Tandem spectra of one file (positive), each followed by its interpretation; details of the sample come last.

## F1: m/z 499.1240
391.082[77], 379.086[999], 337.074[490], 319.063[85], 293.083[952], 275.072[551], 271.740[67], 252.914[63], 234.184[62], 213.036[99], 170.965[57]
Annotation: No annotation. Eluted at 89 s.

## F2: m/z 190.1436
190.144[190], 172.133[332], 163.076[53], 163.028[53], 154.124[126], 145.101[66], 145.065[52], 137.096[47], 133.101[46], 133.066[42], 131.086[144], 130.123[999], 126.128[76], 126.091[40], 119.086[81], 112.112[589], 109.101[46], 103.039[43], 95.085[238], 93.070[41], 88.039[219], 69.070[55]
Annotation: C9H20NO3+; most likely C9H19NO3 as [M+H]+. No structure assigned. Class: Carboxylic acids and derivatives. (p = 0.97). Eluted at 111 s.
Peak assignments: m/z 69.070 C5H9+ | m/z 88.039 C3H6NO2+ | m/z 93.070 C7H9+ | m/z 95.085 C7H11+ | m/z 103.039 C4H7O3+ | m/z 109.101 C8H13+ | m/z 112.112 C7H14N+ | m/z 119.086 C9H11+ | m/z 126.091 C7H12NO+ | m/z 126.128 C8H16N+ | m/z 130.123 C7H16NO+ | m/z 137.096 C9H13O+ | m/z 172.133 C9H18NO2+ | m/z 190.144 C9H20NO3+ (precursor)
Possible structures for C9H19NO3 [M+H]+ (probability): 19% CCCCCC(O)C(N)CC(=O)O (in silico) | 3% CCCCC(O)CC(N)CC(=O)O (in silico) | 78% other

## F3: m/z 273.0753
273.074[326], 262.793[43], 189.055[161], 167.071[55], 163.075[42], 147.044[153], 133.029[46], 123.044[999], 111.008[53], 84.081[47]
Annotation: Ion formula C15H13O5+; adduct and structure open. (p = 1.00). Eluted at 78 s.
Peak assignments: m/z 111.008 C5H3O3+ | m/z 123.044 C7H7O2+ | m/z 133.029 C8H5O2+ | m/z 147.044 C9H7O2+ | m/z 189.055 C11H9O3+ | m/z 273.074 C15H13O5+ (precursor)

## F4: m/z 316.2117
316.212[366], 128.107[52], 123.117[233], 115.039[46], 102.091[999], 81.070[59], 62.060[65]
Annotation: C16H30NO5+; most likely C16H29NO5 as [M+H]+. No structure assigned. Class: Fatty Acyls. (p = 0.90). Eluted at 125 s.
Peak assignments: m/z 62.060 C2H8NO+ | m/z 81.070 C6H9+ | m/z 102.091 C5H12NO+ | m/z 115.039 C5H7O3+ | m/z 123.117 C9H15+ | m/z 128.107 C7H14NO+ | m/z 316.212 C16H30NO5+ (precursor)
Possible structures for C16H29NO5 [M+H]+ (probability): 11% COC(=O)CCC(=O)OCCN1C(C)(C)CC(O)CC1(C)C | 3% CC1(C)CC(OC(=O)CCCC(=O)O)CC(C)(C)N1CCO (in silico) | 3% COC(=O)CCC(=O)OC1CC(C)(C)N(CCO)C(C)(C)C1 (in silico) | 83% other

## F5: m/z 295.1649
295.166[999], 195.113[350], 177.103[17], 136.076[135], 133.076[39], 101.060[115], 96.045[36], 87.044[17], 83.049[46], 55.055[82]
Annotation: Ion formula C15H23N2O4+; adduct and structure open. (p = 1.00). Eluted at 120 s.
Peak assignments: m/z 55.055 C4H7+ | m/z 83.049 C5H7O+ | m/z 87.044 C4H7O2+ | m/z 96.045 C5H6NO+ | m/z 101.060 C5H9O2+ | m/z 133.076 C8H9N2+ | m/z 136.076 C8H10NO+ | m/z 177.103 C10H13N2O+ | m/z 195.113 C10H15N2O2+ | m/z 295.166 C15H23N2O4+ (precursor)

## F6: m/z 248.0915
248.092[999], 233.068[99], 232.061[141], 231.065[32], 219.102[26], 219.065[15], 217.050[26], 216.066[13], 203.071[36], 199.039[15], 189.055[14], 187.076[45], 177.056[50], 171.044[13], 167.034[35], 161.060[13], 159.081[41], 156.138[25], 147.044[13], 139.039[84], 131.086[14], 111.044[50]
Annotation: C13H14NO4+; most likely C13H13NO4 as [M+H]+. No structure assigned. (p = 0.91). Eluted at 125 s.
Peak assignments: m/z 111.044 C6H7O2+ | m/z 131.086 C10H11+ | m/z 139.039 C7H7O3+ | m/z 147.044 C9H7O2+ | m/z 159.081 C11H11O+ | m/z 161.060 C10H9O2+ | m/z 167.034 C8H7O4+ | m/z 171.044 C11H7O2+ | m/z 177.056 C10H9O3+ | m/z 187.076 C12H11O2+ | m/z 189.055 C11H9O3+ | m/z 199.039 C12H7O3+ | m/z 203.071 C12H11O3+ | m/z 216.066 C12H10NO3+ | m/z 217.050 C12H9O4+ | m/z 219.065 C12H11O4+ | m/z 231.065 C13H11O4+ | m/z 232.061 C12H10NO4+ | m/z 233.068 C12H11NO4+• | m/z 248.092 C13H14NO4+ (precursor)

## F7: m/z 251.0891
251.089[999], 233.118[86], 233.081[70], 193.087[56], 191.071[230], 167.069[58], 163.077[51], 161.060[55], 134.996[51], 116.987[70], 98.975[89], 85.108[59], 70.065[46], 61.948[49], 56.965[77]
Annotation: Unknown. Eluted at 86 s.

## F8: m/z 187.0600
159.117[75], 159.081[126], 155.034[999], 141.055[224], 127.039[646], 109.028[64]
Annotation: C8H11O5+; most likely C8H10O5 as [M+H]+. No structure assigned. (p = 0.95). Eluted at 98 s.
Peak assignments: m/z 109.028 C6H5O2+ | m/z 127.039 C6H7O3+ | m/z 141.055 C7H9O3+ | m/z 155.034 C7H7O4+
Possible structures for C8H10O5 [M+H]+ (probability): 8% 5,6-dimethoxybenzene-1,2,4-triol, COc1c(O)cc(O)c(O)c1OC | 7% 3,6-dimethoxybenzene-1,2,4-triol, COc1cc(O)c(OC)c(O)c1O (in silico) | 4% 2,4-dimethoxybenzene-1,3,5-triol, COc1c(O)cc(O)c(OC)c1O | 4% 4R-Talactone B, COC(=O)CC1=C(O)C(=O)OC1C | 77% other

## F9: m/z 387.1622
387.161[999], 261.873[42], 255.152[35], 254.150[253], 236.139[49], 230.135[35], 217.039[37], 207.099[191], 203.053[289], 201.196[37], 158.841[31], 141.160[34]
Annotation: C16H28NaO9+; most likely C16H28O9 as [M+Na]+. No structure assigned. (p = 0.95). Eluted at 111 s.
Peak assignments: m/z 203.053 C6H12NaO6+ | m/z 207.099 C10H16NaO3+ | m/z 387.161 C16H28NaO9+ (precursor)

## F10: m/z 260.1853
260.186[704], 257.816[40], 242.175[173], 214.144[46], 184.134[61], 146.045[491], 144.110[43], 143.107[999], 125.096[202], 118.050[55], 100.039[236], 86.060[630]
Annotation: Ion formula C13H26NO4+; adduct and structure open. (p = 0.94). Eluted at 112 s.
Peak assignments: m/z 86.060 C4H8NO+ | m/z 100.039 C4H6NO2+ | m/z 118.050 C4H8NO3+ | m/z 125.096 C8H13O+ | m/z 143.107 C8H15O2+ | m/z 146.045 C5H8NO4+ | m/z 184.134 C10H18NO2+ | m/z 214.144 C11H20NO3+ | m/z 242.175 C13H24NO3+ | m/z 260.186 C13H26NO4+ (precursor)

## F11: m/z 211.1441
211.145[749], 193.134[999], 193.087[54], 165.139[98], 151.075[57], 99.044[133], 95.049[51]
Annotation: C11H19N2O2+; most likely C11H18N2O2 as [M+H]+. No structure assigned. (p = 0.98). Eluted at 124 s.
Peak assignments: m/z 95.049 C6H7O+ | m/z 99.044 C5H7O2+ | m/z 151.075 C9H11O2+ | m/z 165.139 C10H17N2+ | m/z 193.134 C11H17N2O+ | m/z 211.145 C11H19N2O2+ (precursor)
Possible structures for C11H18N2O2 [M+H]+ (probability): 49% 8-(1H-imidazol-5-yl)octanoic acid, O=C(O)CCCCCCCc1cnc[nH]1 | 51% other

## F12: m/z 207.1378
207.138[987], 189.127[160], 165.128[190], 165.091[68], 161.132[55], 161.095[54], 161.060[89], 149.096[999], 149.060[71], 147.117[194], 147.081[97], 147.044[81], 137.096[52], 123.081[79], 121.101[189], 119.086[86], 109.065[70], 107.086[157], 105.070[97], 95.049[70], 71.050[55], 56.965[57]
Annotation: Ion formula C13H19O2+; adduct and structure open. (p = 1.00). Eluted at 79 s.
Peak assignments: m/z 71.050 C4H7O+ | m/z 95.049 C6H7O+ | m/z 105.070 C8H9+ | m/z 107.086 C8H11+ | m/z 109.065 C7H9O+ | m/z 119.086 C9H11+ | m/z 121.101 C9H13+ | m/z 123.081 C8H11O+ | m/z 137.096 C9H13O+ | m/z 147.081 C10H11O+ | m/z 147.117 C11H15+ | m/z 149.060 C9H9O2+ | m/z 149.096 C10H13O+ | m/z 161.095 C11H13O+ | m/z 161.132 C12H17+ | m/z 165.091 C10H13O2+ | m/z 165.128 C11H17O+ | m/z 189.127 C13H17O+ | m/z 207.138 C13H19O2+ (precursor)

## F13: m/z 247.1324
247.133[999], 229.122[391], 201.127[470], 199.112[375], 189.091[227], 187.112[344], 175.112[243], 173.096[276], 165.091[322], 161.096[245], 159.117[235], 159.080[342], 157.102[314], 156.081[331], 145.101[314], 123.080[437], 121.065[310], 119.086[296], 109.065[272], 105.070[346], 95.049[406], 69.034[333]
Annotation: Level 3: related to the [M+H-2H2O]+ ion of Dihydroartemisinin, CC1CCC2C(C)C(O)OC3OC4(C)CCC1C32OO4, with -H2 (-2.0157 Da). That gives C15H19O3+. The link is tentative. Eluted at 90 s.
Peak assignments: m/z 69.034 C4H5O+ | m/z 95.049 C6H7O+ | m/z 105.070 C8H9+ | m/z 109.065 C7H9O+ | m/z 119.086 C9H11+ | m/z 121.065 C8H9O+ | m/z 123.080 C8H11O+ | m/z 145.101 C11H13+ | m/z 157.102 C12H13+ | m/z 159.080 C11H11O+ | m/z 159.117 C12H15+ | m/z 161.096 C11H13O+ | m/z 173.096 C12H13O+ | m/z 175.112 C12H15O+ | m/z 187.112 C13H15O+ | m/z 189.091 C12H13O2+ | m/z 201.127 C14H17O+ | m/z 229.122 C15H17O2+ | m/z 247.133 C15H19O3+ (precursor)

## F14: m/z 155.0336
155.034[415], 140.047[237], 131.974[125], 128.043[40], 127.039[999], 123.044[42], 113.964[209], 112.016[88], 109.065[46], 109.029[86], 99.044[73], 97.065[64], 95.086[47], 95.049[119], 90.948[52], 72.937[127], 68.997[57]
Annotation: Ion formula C7H7O4+; adduct and structure open. Possibly formed in the source. (p = 1.00). Eluted at 99 s.
Peak assignments: m/z 68.997 C3HO2+ | m/z 99.044 C5H7O2+ | m/z 109.029 C6H5O2+ | m/z 127.039 C6H7O3+ | m/z 155.034 C7H7O4+ (precursor)

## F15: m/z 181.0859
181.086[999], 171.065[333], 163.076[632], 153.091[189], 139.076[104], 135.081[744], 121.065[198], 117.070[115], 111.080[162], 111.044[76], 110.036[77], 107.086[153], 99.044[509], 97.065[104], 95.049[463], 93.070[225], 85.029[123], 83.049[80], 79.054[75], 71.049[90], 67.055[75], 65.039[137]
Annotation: Ion formula C10H13O3+; adduct and structure open. (p = 1.00). Eluted at 124 s.
Peak assignments: m/z 65.039 C5H5+ | m/z 67.055 C5H7+ | m/z 71.049 C4H7O+ | m/z 79.054 C6H7+ | m/z 83.049 C5H7O+ | m/z 85.029 C4H5O2+ | m/z 93.070 C7H9+ | m/z 95.049 C6H7O+ | m/z 97.065 C6H9O+ | m/z 99.044 C5H7O2+ | m/z 107.086 C8H11+ | m/z 110.036 C6H6O2+• | m/z 111.044 C6H7O2+ | m/z 111.080 C7H11O+ | m/z 117.070 C9H9+ | m/z 121.065 C8H9O+ | m/z 135.081 C9H11O+ | m/z 139.076 C8H11O2+ | m/z 153.091 C9H13O2+ | m/z 163.076 C10H11O2+ | m/z 181.086 C10H13O3+ (precursor)

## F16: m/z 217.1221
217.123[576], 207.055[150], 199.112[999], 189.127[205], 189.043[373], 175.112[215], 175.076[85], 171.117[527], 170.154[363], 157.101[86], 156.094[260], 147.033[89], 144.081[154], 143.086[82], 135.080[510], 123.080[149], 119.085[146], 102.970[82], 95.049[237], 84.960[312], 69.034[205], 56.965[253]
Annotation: Ion formula C14H17O2+; adduct and structure open. (p = 1.00). Eluted at 93 s.
Peak assignments: m/z 69.034 C4H5O+ | m/z 95.049 C6H7O+ | m/z 119.085 C9H11+ | m/z 123.080 C8H11O+ | m/z 135.080 C9H11O+ | m/z 143.086 C11H11+ | m/z 156.094 C12H12+• | m/z 157.101 C12H13+ | m/z 171.117 C13H15+ | m/z 175.076 C11H11O2+ | m/z 175.112 C12H15O+ | m/z 189.127 C13H17O+ | m/z 199.112 C14H15O+ | m/z 217.123 C14H17O2+ (precursor)

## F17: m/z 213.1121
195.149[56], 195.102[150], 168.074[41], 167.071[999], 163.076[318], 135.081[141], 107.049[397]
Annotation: Ion formula C11H17O4+; adduct and structure open. Class: Phenols. (p = 1.00). Eluted at 126 s.
Peak assignments: m/z 107.049 C7H7O+ | m/z 135.081 C9H11O+ | m/z 163.076 C10H11O2+ | m/z 167.071 C9H11O3+ | m/z 195.102 C11H15O3+

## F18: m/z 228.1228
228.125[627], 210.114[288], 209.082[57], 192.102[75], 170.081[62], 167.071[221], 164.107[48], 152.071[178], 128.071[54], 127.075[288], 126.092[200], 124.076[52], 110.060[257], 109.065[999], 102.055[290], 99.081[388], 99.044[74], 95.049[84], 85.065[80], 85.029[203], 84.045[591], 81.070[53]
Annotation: Unknown. Eluted at 119 s.

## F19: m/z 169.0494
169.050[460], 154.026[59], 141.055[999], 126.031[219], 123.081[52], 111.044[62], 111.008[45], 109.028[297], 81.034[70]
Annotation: Ion formula C8H9O4+; adduct and structure open. (p = 1.00). Eluted at 78 s.
Peak assignments: m/z 81.034 C5H5O+ | m/z 109.028 C6H5O2+ | m/z 111.008 C5H3O3+ | m/z 111.044 C6H7O2+ | m/z 126.031 C6H6O3+• | m/z 141.055 C7H9O3+ | m/z 169.050 C8H9O4+ (precursor)

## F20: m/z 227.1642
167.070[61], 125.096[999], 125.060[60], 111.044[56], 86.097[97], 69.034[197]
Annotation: Ion formula C13H23O3+; adduct and structure open. (p = 0.97). Eluted at 104 s.
Peak assignments: m/z 69.034 C4H5O+ | m/z 111.044 C6H7O2+ | m/z 125.060 C7H9O2+ | m/z 125.096 C8H13O+

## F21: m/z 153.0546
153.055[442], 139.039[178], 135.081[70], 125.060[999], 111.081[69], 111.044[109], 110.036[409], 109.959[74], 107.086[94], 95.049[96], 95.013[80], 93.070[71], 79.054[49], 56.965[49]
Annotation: Ion formula C8H9O3+; adduct and structure open. Possibly formed in the source. (p = 1.00). Eluted at 115 s.
Peak assignments: m/z 79.054 C6H7+ | m/z 95.013 C5H3O2+ | m/z 95.049 C6H7O+ | m/z 110.036 C6H6O2+• | m/z 111.044 C6H7O2+ | m/z 125.060 C7H9O2+ | m/z 139.039 C7H7O3+ | m/z 153.055 C8H9O3+ (precursor)

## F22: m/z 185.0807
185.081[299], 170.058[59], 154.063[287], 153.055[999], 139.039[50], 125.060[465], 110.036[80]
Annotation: 3,4,5-Trimethoxyphenol, C9H12O4, [M+H]+, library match (level 2). SMILES COc1cc(O)cc(OC)c1OC. Eluted at 112 s.
Peak assignments: m/z 125.060 C7H9O2+ | m/z 139.039 C7H7O3+ | m/z 153.055 C8H9O3+ | m/z 154.063 C8H10O3+• | m/z 185.081 C9H13O4+ (precursor)

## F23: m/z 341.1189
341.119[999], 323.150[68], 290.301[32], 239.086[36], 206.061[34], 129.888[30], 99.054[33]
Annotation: No confident match or formula. Eluted at 103 s.

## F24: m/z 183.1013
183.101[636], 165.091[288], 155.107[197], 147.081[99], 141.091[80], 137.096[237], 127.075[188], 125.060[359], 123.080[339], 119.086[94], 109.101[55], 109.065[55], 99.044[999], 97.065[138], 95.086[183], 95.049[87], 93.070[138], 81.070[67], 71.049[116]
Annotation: Ion formula C10H15O3+; adduct and structure open. (p = 1.00). Eluted at 96 s.
Peak assignments: m/z 71.049 C4H7O+ | m/z 81.070 C6H9+ | m/z 93.070 C7H9+ | m/z 95.049 C6H7O+ | m/z 95.086 C7H11+ | m/z 97.065 C6H9O+ | m/z 99.044 C5H7O2+ | m/z 109.065 C7H9O+ | m/z 109.101 C8H13+ | m/z 119.086 C9H11+ | m/z 123.080 C8H11O+ | m/z 125.060 C7H9O2+ | m/z 127.075 C7H11O2+ | m/z 137.096 C9H13O+ | m/z 141.091 C8H13O2+ | m/z 147.081 C10H11O+ | m/z 155.107 C9H15O2+ | m/z 165.091 C10H13O2+ | m/z 183.101 C10H15O3+ (precursor)

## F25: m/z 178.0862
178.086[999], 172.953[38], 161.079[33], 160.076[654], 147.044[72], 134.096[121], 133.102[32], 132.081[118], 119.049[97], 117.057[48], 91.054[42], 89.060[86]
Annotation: C10H12NO2+; most likely C10H11NO2 as [M+H]+. No structure assigned. (p = 0.87). Eluted at 106 s.
Peak assignments: m/z 91.054 C7H7+ | m/z 119.049 C8H7O+ | m/z 132.081 C9H10N+ | m/z 134.096 C9H12N+ | m/z 147.044 C9H7O2+ | m/z 160.076 C10H10NO+ | m/z 178.086 C10H12NO2+ (precursor)
Possible structures for C10H11NO2 [M+H]+ (probability): 6% CN1CC23CC1C=CC2=CC(=O)O3 | 6% 3-(methylaminomethyl)-3H-2-benzofuran-1-one, CNCC1OC(=O)c2ccccc21 | 88% other

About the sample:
Source: Homo sapiens
MS platform: Q Exactive
Sample: swab type: S2; material: feces; method: C18 RP-UHPLC Q Exactive positive; extract: 50% methanol
Project: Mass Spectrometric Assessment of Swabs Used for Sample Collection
